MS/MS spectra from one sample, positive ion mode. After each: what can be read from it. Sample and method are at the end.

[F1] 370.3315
pico 370.3323 intens. 100 C22H44NO3+ precursor, pico 334.3105 intens. 96 C22H40NO+ (2 H2O lost), pico 352.3212 intens. 66 C22H42NO2+ (H2O lost), pico 86.0591 intens. 21, pico 322.3105 intens. 17 C21H40NO+ (CH4O2 lost), pico 284.2947 intens. 11 C18H38NO+ (C4H6O2 lost), pico 304.3000 intens. 10 C21H38N+ (CH6O3 lost), pico 112.0744 intens. 9, pico 98.0590 intens. 9, pico 87.0431 intens. 8
Annotation: Ion C22H44NO3+, likely [M+H]+ of C22H43NO3; structure open. RT = 557 s

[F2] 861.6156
pico 413.3011 intens. 100 C22H41N2O5+, pico 326.2690 intens. 99 C19H36NO3+, pico 145.0609 intens. 95 C5H9N2O3+, pico 106.0503 intens. 54 C3H8NO3+, pico 298.2740 intens. 35 C18H36NO2+, pico 280.2635 intens. 25 C18H34NO+, pico 395.2906 intens. 17 C22H39N2O4+, pico 116.0345 intens. 11 C4H6NO3+, pico 163.0714 intens. 11 C5H11N2O4+, pico 251.2369 intens. 7 C17H31O+
Annotation: Composition C44H85N4O12+; not identified further. Likely class: Carboxylic acids and derivatives. RT = 557 s

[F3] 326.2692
pico 280.2637 intens. 100 C18H34NO+ (CH2O2 lost), pico 298.2742 intens. 64 C18H36NO2+ (CO lost), pico 97.1018 intens. 48 C7H13+, pico 233.2265 intens. 46 C17H29+ (C2H7NO3 lost), pico 83.0862 intens. 42 C6H11+, pico 95.0861 intens. 42 C7H11+, pico 251.2370 intens. 41 C17H31O+ (C2H5NO2 lost), pico 81.0706 intens. 37 C6H9+, pico 135.1170 intens. 30 C10H15+ (C9H21NO3 lost), pico 121.1016 intens. 29 C9H13+
Annotation: Composition C19H36NO3+; not identified further. Likely class: Carboxylic acids and derivatives. RT = 557 s

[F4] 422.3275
pico 309.2577 intens. 100 C23H33+ (C2H11NO4 lost), pico 355.2633 intens. 73 C24H35O2+ (CH9NO2 lost), pico 373.2739 intens. 61 C24H37O3+ (CH7NO lost), pico 405.3001 intens. 46 C25H41O4+ (NH3 lost), pico 145.1013 intens. 33 C11H13+, pico 337.2526 intens. 33 C24H33O+ (CH11NO3 lost), pico 369.2789 intens. 25 C25H37O2+ (2 H2O + NH3 lost), pico 215.1795 intens. 14 C16H23+, pico 149.1326 intens. 12 C11H17+, pico 319.2420 intens. 10 C24H31+ (CH13NO4 lost)
Annotation: Composition C25H44NO4+; not identified further. Likely class: Steroids and steroid derivatives. RT = 561 s

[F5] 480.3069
pico 339.2898 intens. 100 C21H39O3+ (C2H8NO4P lost), pico 104.1075 intens. 25 C5H14NO+, pico 308.2950 intens. 15 C20H38NO+ (C3H9O6P lost), pico 86.0971 intens. 11 C5H12N+, pico 95.0861 intens. 11 C7H11+, pico 184.0736 intens. 10 C5H15NO4P+, pico 81.0706 intens. 10 C6H9+, pico 125.0001 intens. 8 C2H6O4P+, pico 155.0106 intens. 7 C3H8O5P+, pico 83.0862 intens. 6 C6H11+
Annotation: Composition C23H47NO7P+; not identified further. Likely class: Glycerophospholipids. RT = 562 s

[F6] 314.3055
pico 314.3056 intens. 100 C19H40NO2+ precursor, pico 284.2950 intens. 37 C18H38NO+ (CH2O lost), pico 296.2950 intens. 27 C19H38NO+ (H2O lost), pico 268.3000 intens. 10 C18H38N+ (CH2O2 lost), pico 95.0861 intens. 7 C7H11+, pico 81.0706 intens. 5 C6H9+, pico 83.0862 intens. 4 C6H11+, pico 97.1017 intens. 3 C7H13+, pico 109.1017 intens. 3 C8H13+, pico 278.2842 intens. 3 C19H36N+ (2 H2O lost)
Annotation: Composition C19H40NO2+; not identified further. RT = 566 s.
Ranked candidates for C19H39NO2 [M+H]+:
  2-amino-1-hydroxynonadecan-3-one, CCCCCCCCCCCCCCCCC(=O)C(N)CO (0.21)
  something else (0.79)

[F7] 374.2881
pico 106.0503 intens. 100 C3H8NO3+, pico 149.0962 intens. 32, pico 150.0996 intens. 22, pico 88.0399 intens. 19 C3H6NO2+, pico 356.2790 intens. 12 C20H38NO4+ (H2O lost), pico 120.0035 intens. 5, pico 121.1014 intens. 4 C9H13+
Annotation: Level 3: related to FA 17:1 amide of serine, with +H2O (+18.0106 Da). Ion formula C20H40NO5+. The scaffold is a hypothesis. RT = 567 s

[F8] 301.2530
pico 283.2419 intens. 100 C21H31+ (H2O lost), pico 301.2525 intens. 57 C21H33O+ precursor, pico 255.2108 intens. 46 C19H27+ (C2H6O lost), pico 147.1169 intens. 26 C11H15+ (C10H18O lost), pico 283.3180 intens. 26, pico 173.1326 intens. 23 C13H17+ (C8H16O lost), pico 135.1170 intens. 22 C10H15+ (C11H18O lost), pico 109.1017 intens. 20 C8H13+ (C13H20O lost), pico 161.1326 intens. 18 C12H17+ (C9H16O lost), pico 95.0861 intens. 18 C7H11+
Annotation: Composition C21H33O+; not identified further. Likely class: Steroids and steroid derivatives. RT = 567 s

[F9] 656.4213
pico 75.0448 intens. 100 C3H7O2+, pico 85.0291 intens. 86 C4H5O2+, pico 315.2896 intens. 65 C19H39O3+, pico 91.0396 intens. 64 C3H7O3+, pico 145.0497 intens. 53 C6H9O4+, pico 127.0393 intens. 50 C6H7O3+, pico 97.0290 intens. 49 C5H5O2+, pico 163.0602 intens. 37 C6H11O5+, pico 97.1018 intens. 28 C7H13+, pico 83.0862 intens. 22 C6H11+
Annotation: Ion C31H62NO13+, likely [M+NH4]+ of C31H58O13; structure open. RT = 569 s

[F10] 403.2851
pico 325.2527 intens. 100 C23H33O+ (C2H6O3 lost), pico 371.2584 intens. 66 C24H35O3+ (CH4O lost), pico 147.1170 intens. 49 C11H15+, pico 353.2478 intens. 34 C24H33O2+ (CH6O2 lost), pico 145.1014 intens. 19 C11H13+, pico 307.2420 intens. 18 C23H31+ (C2H8O4 lost), pico 335.2372 intens. 15 C24H31O+ (CH8O3 lost), pico 213.1638 intens. 15 C16H21+ (C9H18O4 lost), pico 403.2843 intens. 10 C25H39O4+ precursor, pico 199.1483 intens. 10 C15H19+
Annotation: Composition C25H39O4+; not identified further. Likely class: Steroids and steroid derivatives. RT = 570 s

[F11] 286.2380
pico 76.0401 intens. 100 C2H6NO2+, pico 95.0861 intens. 20 C7H11+ (C9H21NO3 lost), pico 211.2060 intens. 13 C14H27O+ (C2H5NO2 lost), pico 109.1017 intens. 11 C8H13+ (C8H19NO3 lost), pico 85.1019 intens. 11 C6H13+, pico 81.0706 intens. 11 C6H9+, pico 268.3006 intens. 8, pico 97.1018 intens. 5 C7H13+ (C9H19NO3 lost), pico 123.1172 intens. 5 C9H15+ (C7H17NO3 lost), pico 83.0863 intens. 5
Annotation: Tentative: Gly-C14:0 (C16H31NO3, [M+H]+), C(CC)CCCCCCCCCCC(=O)NCC(=O)O, or a close isomer. Branching and double-bond position are not determined by this spectrum. Belongs to Organic acids and derivatives / Carboxylic acids and derivatives. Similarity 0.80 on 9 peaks. RT = 571 s

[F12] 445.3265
pico 145.0610 intens. 100 C5H9N2O3+, pico 106.0504 intens. 47 C3H8NO3+, pico 427.3160 intens. 35 C23H43N2O5+ (H2O lost), pico 340.2847 intens. 34 C20H38NO3+ (C3H7NO3 lost), pico 149.0963 intens. 26 C10H13O+, pico 312.2897 intens. 25 C19H38NO2+ (C4H7NO4 lost), pico 294.2793 intens. 22 C19H36NO+ (C4H9NO5 lost), pico 409.3068 intens. 17 C23H41N2O4+ (2 H2O lost), pico 116.0346 intens. 15 C4H6NO3+, pico 445.3312 intens. 13 C23H45N2O6+ precursor
Annotation: Ion C23H45N2O6+, likely [M+H]+ of C23H44N2O6; structure open. Likely class: Carboxylic acids and derivatives. RT = 573 s.
Ranked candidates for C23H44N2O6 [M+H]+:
  CCCCCCCCCCCCCCCC(O)CC(=O)NCC(=O)NC(CO)C(=O)O (in silico) (0.21)
  something else (0.79)

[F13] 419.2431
pico 197.0810 intens. 100 C10H13O4+, pico 95.0861 intens. 11 C7H11+, pico 231.1016 intens. 10 C14H15O3+ (C10H20O3 lost), pico 237.1122 intens. 8 C13H17O4+ (C11H18O2 lost), pico 81.0705 intens. 7 C6H9+, pico 123.1171 intens. 7 C9H15+, pico 195.1017 intens. 7 C11H15O3+, pico 401.2321 intens. 6 C24H33O5+ (H2O lost), pico 235.0964 intens. 6 C13H15O4+ (C11H20O2 lost), pico 107.0860 intens. 6 C8H11+
Annotation: Composition C24H35O6+; not identified further. Likely class: Prenol lipids. RT = 574 s

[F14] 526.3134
pico 341.3053 intens. 100 C21H41O3+ (C3H8NO6P lost), pico 88.0400 intens. 43, pico 155.0106 intens. 31 C3H8O5P+, pico 106.0504 intens. 23 C3H8NO3+, pico 421.2716 intens. 14 C21H42O6P+ (C3H7NO3 lost), pico 98.9847 intens. 10 H4O4P+, pico 95.0861 intens. 10 C7H11+, pico 354.3005 intens. 9 C21H40NO3+ (C3H9O6P lost), pico 81.0706 intens. 7, pico 85.1019 intens. 6
Annotation: Level 3: C24H48NO9P | [M+H]+ | LPS 18:0 or isomer. (lysophosphatidylserine). RT = 582 s

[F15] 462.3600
pico 151.0756 intens. 100 C9H11O2+, pico 191.1068 intens. 38 C12H15O2+, pico 205.1224 intens. 23 C13H17O2+, pico 426.3458 intens. 15, pico 109.1016 intens. 10 C8H13+, pico 95.0862 intens. 10 C7H11+, pico 135.1171 intens. 9 C10H15+, pico 177.0911 intens. 9 C11H13O2+, pico 81.0706 intens. 8 C6H9+, pico 165.0912 intens. 8 C10H13O2+
Annotation: Ion C28H48NO4+, likely [M+NH4]+ of C28H44O4; structure open. Likely class: Prenol lipids. RT = 584 s

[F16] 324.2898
pico 95.0861 intens. 100 C7H11+, pico 81.0705 intens. 99 C6H9+, pico 265.2527 intens. 95 C18H33O+ (C2H5NO lost), pico 247.2421 intens. 93 C18H31+ (C2H7NO2 lost), pico 324.2899 intens. 83 C20H38NO2+ precursor, pico 83.0862 intens. 69 C6H11+, pico 135.1170 intens. 63 C10H15+ (C10H23NO2 lost), pico 97.1017 intens. 61 C7H13+, pico 109.1016 intens. 61 C8H13+, pico 149.1326 intens. 58 C11H17+ (C9H21NO2 lost)
Annotation: Composition C20H38NO2+; not identified further. RT = 586 s

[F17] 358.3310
pico 95.0861 intens. 100 C7H11+, pico 97.1017 intens. 70 C7H13+, pico 81.0706 intens. 63 C6H9+, pico 109.1016 intens. 57 C8H13+, pico 75.0448 intens. 46 C3H7O2+, pico 83.0862 intens. 43 C6H11+, pico 111.1172 intens. 33 C8H15+, pico 123.1172 intens. 31 C9H15+, pico 267.2685 intens. 16 C18H35O+ (C3H9NO2 lost), pico 137.1327 intens. 16 C10H17+
Annotation: Composition C21H44NO3+; not identified further. RT = 588 s

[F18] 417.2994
pico 165.0912 intens. 100 C10H13O2+, pico 123.0444 intens. 45 C7H7O2+, pico 95.0861 intens. 27 C7H11+, pico 399.2849 intens. 26, pico 81.0706 intens. 24 C6H9+, pico 417.2968 intens. 23 C26H41O4+ precursor, pico 205.1224 intens. 18 C13H17O2+, pico 109.1016 intens. 18 C8H13+, pico 137.0599 intens. 17 C8H9O2+, pico 177.0911 intens. 15 C11H13O2+
Annotation: Best ion formula, uncertain: C26H41O4+. RT = 588 s

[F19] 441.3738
pico 95.0861 intens. 100 C7H11+, pico 109.1016 intens. 65 C8H13+, pico 203.1796 intens. 60 C15H23+, pico 423.3634 intens. 59 C30H47O+ (H2O lost), pico 135.1170 intens. 57 C10H15+, pico 163.1483 intens. 56 C12H19+, pico 107.0860 intens. 51 C8H11+, pico 121.1015 intens. 50 C9H13+, pico 161.1326 intens. 42 C12H17+, pico 149.1326 intens. 40 C11H17+
Annotation: Soyaspongenol C, C30H48O2, [M+H]+, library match (level 2). SMILES CC1(C)C=CC2(C)CCC3(C)C(=CCC4C5(C)CCC(O)C(C)(CO)C5CCC43C)C2C1. Compound class: Prenol lipids. RT = 592 s

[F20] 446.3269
pico 120.0812 intens. 100 C8H10N+, pico 166.0864 intens. 50 C9H12NO2+, pico 400.3214 intens. 17 C26H42NO2+ (CH2O2 lost), pico 446.3310 intens. 5 C27H44NO4+ precursor
Annotation: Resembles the [M+H]+ spectrum of FA 16:1;O amide of phenylalanine (m/z 418.2952); the precursor differs by +C2H4. So [M+H]+ of C27H43NO4. Suggests C2H4 more (chain two carbons longer, or two methyls). The scaffold is a hypothesis. RT = 595 s

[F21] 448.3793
pico 137.0600 intens. 100 C8H9O2+, pico 387.3260 intens. 27 C26H43O2+ (C2H7NO lost), pico 177.0912 intens. 19 C11H13O2+, pico 163.0755 intens. 14 C10H11O2+, pico 162.0552 intens. 12 C9H8NO2+, pico 303.2320 intens. 6 C20H31O2+ (C8H19NO lost), pico 97.1018 intens. 6 C7H13+, pico 317.2480 intens. 5 C21H33O2+ (C7H17NO lost), pico 83.0862 intens. 5 C6H11+, pico 289.2166 intens. 5 C19H29O2+ (C9H21NO lost)
Annotation: Ion C28H50NO3+; neutral C28H49NO3, RDBE 5; structure open. RT = 598 s

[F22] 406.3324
pico 107.0496 intens. 100 C7H7O+, pico 168.1021 intens. 68 C9H14NO2+, pico 133.0651 intens. 21, pico 406.3309 intens. 17 C25H44NO3+ precursor, pico 388.3227 intens. 8 C25H42NO2+ (H2O lost), pico 150.0915 intens. 5
Annotation: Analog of 3-hydroxyoctadecanoyl 3-methoxytyramine (CCCCCCCCCCCCCCCC(O)CC(=O)NCCc1ccc(O)c(OC)c1); mass difference -44.0262, -C2H4O. That gives C25H43NO3 ([M+H]+). The scaffold is a hypothesis. RT = 598 s

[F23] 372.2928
pico 136.0793 intens. 100 C5H14NOS+, pico 354.2829 intens. 94 C21H40NOS+ (H2O lost), pico 324.2900 intens. 78 C20H38NO2+ (CH4S lost), pico 118.0689 intens. 75 C5H12NS+, pico 101.0425 intens. 42 C5H9S+, pico 81.0706 intens. 31 C6H9+, pico 95.0861 intens. 28 C7H11+, pico 90.0378 intens. 27 C3H8NS+, pico 372.2914 intens. 25 C21H42NO2S+ precursor, pico 109.1016 intens. 18 C8H13+
Annotation: Best ion formula, uncertain: C21H42NO2S+. RT = 598 s

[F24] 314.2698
pico 76.0401 intens. 100 C2H6NO2+, pico 95.0861 intens. 18 C7H11+, pico 85.1019 intens. 10 C6H13+, pico 81.0706 intens. 10 C6H9+, pico 109.1016 intens. 9 C8H13+, pico 83.0862 intens. 9 C6H11+, pico 239.2370 intens. 8 C16H31O+ (C2H5NO2 lost), pico 97.1018 intens. 6 C7H13+, pico 123.1171 intens. 4 C9H15+ (C9H21NO3 lost)
Annotation: N-palmitoylglycine, C18H35NO3, [M+H]+, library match (level 2). SMILES CCCCCCCCCCCCCCCC(=O)NCC(=O)O Branching and double-bond position are not determined by this spectrum. Compound class: Carboxylic acids and derivatives. RT = 599 s

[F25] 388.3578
pico 388.3575 intens. 100 C26H46NO+ precursor, pico 105.0704 intens. 71 C8H9+, pico 370.3470 intens. 15 C26H44N+ (H2O lost), pico 279.2320 intens. 5, pico 95.0861 intens. 4 C7H11+, pico 81.0706 intens. 4 C6H9+, pico 109.1016 intens. 3 C8H13+
Annotation: Ion C26H46NO+, likely [M+H]+ of C26H45NO; structure open. RT = 600 s

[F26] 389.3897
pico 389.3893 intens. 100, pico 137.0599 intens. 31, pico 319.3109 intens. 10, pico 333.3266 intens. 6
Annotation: Unassigned. RT = 611 s

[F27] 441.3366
pico 441.3377 intens. 100 C29H45O3+ precursor, pico 305.2476 intens. 23 C20H33O2+ (C9H12O lost), pico 135.1171 intens. 20 C10H15+, pico 395.3312 intens. 17, pico 95.0861 intens. 15 C7H11+, pico 423.3254 intens. 14 C29H43O2+ (H2O lost), pico 400.2802 intens. 12, pico 109.1016 intens. 10 C8H13+, pico 81.0706 intens. 10 C6H9+, pico 149.1326 intens. 9 C11H17+
Annotation: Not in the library, but it fragments like Cholest-4,6-Dien-3-One (CC(C)CCCC(C)C1CCC2C3C=CC4=CC(=O)CCC4(C)C3CCC12C) offset by +58.0055 = +C2H2O2. Formula C29H44O3, [M+H]+. The link is tentative. RT = 619 s

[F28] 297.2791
pico 247.2422 intens. 100 C18H31+ (CH6O2 lost), pico 135.1171 intens. 80 C10H15+ (C9H22O2 lost), pico 121.1015 intens. 73 C9H13+ (C10H24O2 lost), pico 95.0861 intens. 70 C7H11+, pico 83.0862 intens. 68 C6H11+, pico 97.1017 intens. 67 C7H13+, pico 265.2527 intens. 66 C18H33O+ (CH4O lost), pico 81.0706 intens. 62 C6H9+, pico 149.1327 intens. 60 C11H17+ (C8H20O2 lost), pico 109.1016 intens. 43 C8H13+ (C11H24O2 lost)
Annotation: Composition C19H37O2+; not identified further. Likely class: Fatty Acyls. RT = 621 s

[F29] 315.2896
pico 247.2422 intens. 100 C18H31+ (CH8O3 lost), pico 265.2528 intens. 86 C18H33O+ (CH6O2 lost), pico 135.1170 intens. 75 C10H15+ (C9H24O3 lost), pico 97.1017 intens. 64 C7H13+, pico 81.0706 intens. 64 C6H9+, pico 121.1015 intens. 61 C9H13+ (C10H26O3 lost), pico 83.0862 intens. 61 C6H11+, pico 95.0861 intens. 61 C7H11+, pico 149.1327 intens. 55 C11H17+ (C8H22O3 lost), pico 187.1120 intens. 52
Annotation: Ion C19H39O3+, likely [M+H]+ of C19H38O3; structure open. Likely class: Fatty Acyls. RT = 621 s

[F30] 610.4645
pico 413.3781 intens. 100 C29H49O+ (C6H15NO6 lost), pico 395.3675 intens. 88, pico 431.3884 intens. 23 C29H51O2+ (C6H13NO5 lost), pico 95.0849 intens. 20 C7H11+, pico 81.0694 intens. 19 C6H9+, pico 159.1170 intens. 18 C12H15+, pico 109.1016 intens. 14 C8H13+, pico 173.1328 intens. 11 C13H17+, pico 85.0279 intens. 10 C4H5O2+, pico 241.1950 intens. 10 C18H25+
Annotation: Ion C35H64NO7+, likely [M+NH4]+ of C35H60O7; structure open. Likely class: Steroids and steroid derivatives. RT = 627 s.
Ranked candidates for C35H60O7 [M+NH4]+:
  CCC(CCC(C)C1CCC2C3C(O)C=C4CC(OC5OC(CO)C(O)C(O)C5O)CCC4(C)C3CCC12C)C(C)C (0.26)
  something else (0.74)

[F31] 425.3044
pico 81.0706 intens. 100 C6H9+, pico 167.0705 intens. 90 C9H11O3+, pico 95.0861 intens. 51 C7H11+, pico 109.1017 intens. 40 C8H13+, pico 121.1015 intens. 27 C9H13+, pico 135.1170 intens. 22 C10H15+, pico 107.0860 intens. 22 C8H11+, pico 149.1327 intens. 20 C11H17+, pico 123.1171 intens. 19 C9H15+, pico 93.0705 intens. 17 C7H9+
Annotation: Ion C28H41O3+, likely [M+H]+ of C28H40O3; structure open. Likely class: Prenol lipids. RT = 643 s.
Ranked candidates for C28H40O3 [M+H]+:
  COC1=CC(=O)C(C)=C(CC=C(C)CCC=C(C)CCC=C(C)CCC=C(C)C)C1=O (0.45)
  COC1=CC(=O)C(CC=C(C)CCC=C(C)CCC=C(C)CCC=C(C)C)=C(C)C1=O (in silico) (0.03)
  something else (0.52)

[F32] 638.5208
pico 89.0603 intens. 100, pico 133.0861 intens. 63, pico 97.1018 intens. 33 C7H13+, pico 83.0862 intens. 24 C6H11+, pico 95.0861 intens. 21 C7H11+, pico 81.0706 intens. 19 C6H9+, pico 177.1126 intens. 19, pico 111.1173 intens. 17 C8H15+, pico 109.1017 intens. 16 C8H13+, pico 125.0964 intens. 9 C8H13O+
Annotation: Ion C34H72NO9+, likely [M+NH4]+ of C34H68O9; structure open. Likely class: Organooxygen compounds. RT = 643 s.
Ranked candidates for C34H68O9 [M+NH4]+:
  CCCCCCCCC=CCCCCCCCCOCCOCCOCCOCCOCCOCCOCCOCCO (0.53)
  CCCCCCCCC=CCCCCCCCCC(O)COCCOCCOCCOCCOCCOCCOCCO (0.06)
  something else (0.41)

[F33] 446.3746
pico 428.3652 intens. 100 C27H46N3O+ (H2O lost), pico 165.0912 intens. 58 C10H13O2+, pico 164.0834 intens. 27 C10H12O2+•, pico 205.1225 intens. 9 C13H17O2+, pico 166.0945 intens. 4
Annotation: C27H48N3O2+ fits the precursor and fragments; [M+H]+ of C27H47N3O2. Structure not assigned. RT = 644 s

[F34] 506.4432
pico 89.0603 intens. 100, pico 133.0861 intens. 58, pico 239.1491 intens. 25 C10H23O6+, pico 489.4156 intens. 23 C28H57O6+ (NH3 lost), pico 97.1018 intens. 23 C7H13+, pico 83.0862 intens. 18 C6H11+, pico 111.1174 intens. 15 C8H15+, pico 177.1123 intens. 13, pico 95.0860 intens. 10 C7H11+, pico 81.0706 intens. 10 C6H9+
Annotation: Ion C28H60NO6+, likely [M+NH4]+ of C28H56O6; structure open. Likely class: Organooxygen compounds. RT = 645 s.
Ranked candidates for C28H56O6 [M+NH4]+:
  CCCCCCCCC=CCCCCCCCCOCCOCCOCCOCCOCCO (0.49)
  something else (0.51)

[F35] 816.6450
pico 89.0603 intens. 100 C4H9O2+, pico 85.1019 intens. 38 C6H13+, pico 133.0862 intens. 31 C6H13O3+, pico 117.0915 intens. 28 C6H13O2+, pico 97.1018 intens. 19 C7H13+, pico 87.0447 intens. 15 C4H7O2+, pico 177.1125 intens. 14 C8H17O4+, pico 83.0862 intens. 12 C6H11+, pico 111.1173 intens. 9 C8H15+, pico 313.3103 intens. 9 C20H41O2+
Annotation: Ion C42H90NO13+, likely [M+NH4]+ of C42H86O13; structure open. Likely class: Organooxygen compounds. RT = 649 s.
Ranked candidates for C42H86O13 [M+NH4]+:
  CCCCCCCCCCCCCCCCCCOCCOCCOCCOCCOCCOCCOCCOCCOCCOCCOCCOCCO (0.30)
  something else (0.70)

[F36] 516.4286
pico 203.1280 intens. 100 C10H19O4+, pico 125.0965 intens. 23 C8H13O+, pico 400.3579 intens. 13 C27H46NO+ (C2H12O5 lost), pico 446.3636 intens. 12 C28H48NO3+ (CH10O3 lost), pico 363.1721 intens. 11, pico 428.3527 intens. 10 C28H46NO2+ (CH12O4 lost), pico 97.1017 intens. 10 C7H13+, pico 153.0912 intens. 8 C9H13O2+, pico 307.1097 intens. 7, pico 251.0469 intens. 6
Annotation: Ion C29H58NO6+, likely [M+NH4]+ of C29H54O6; structure open. Likely class: Fatty Acyls. RT = 662 s

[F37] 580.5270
pico 264.2688 intens. 100 C18H34N+, pico 252.2688 intens. 19 C17H34N+, pico 89.0603 intens. 19, pico 562.5198 intens. 13 C36H68NO3+ (H2O lost), pico 282.2792 intens. 9 C18H36NO+, pico 85.1019 intens. 8, pico 544.5098 intens. 8, pico 97.1017 intens. 6 C7H13+, pico 81.0706 intens. 5, pico 95.0862 intens. 4 C7H11+
Annotation: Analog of Cer 36:2;O2; mass difference +15.9949, +O. Formula C36H69NO4, [M+H]+. Treat the relationship as a lead only. RT = 680 s

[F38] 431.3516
pico 167.0704 intens. 100 C9H11O3+, pico 431.3511 intens. 38 C28H47O3+ precursor, pico 151.0755 intens. 22 C9H11O2+, pico 207.1017 intens. 15 C12H15O3+, pico 165.0912 intens. 13 C10H13O2+, pico 193.0861 intens. 11 C11H13O3+, pico 165.0548 intens. 8 C9H9O3+, pico 189.0912 intens. 7 C12H13O2+, pico 85.1018 intens. 7 C6H13+, pico 203.1068 intens. 7 C13H15O2+
Annotation: Composition C28H47O3+; not identified further. Likely class: Prenol lipids. RT = 688 s

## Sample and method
Source: Mus musculus
Acquired on: Q Exactive
Study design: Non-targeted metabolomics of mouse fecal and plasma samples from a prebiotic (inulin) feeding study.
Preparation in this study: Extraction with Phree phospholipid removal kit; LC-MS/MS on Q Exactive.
Extract: Phree phospholipid removal kit
Treatment: inulin prebiotic
Material: feces
Dataset: Plasma and Fecal Samples
Tags: metabolomics, plasma
Accession: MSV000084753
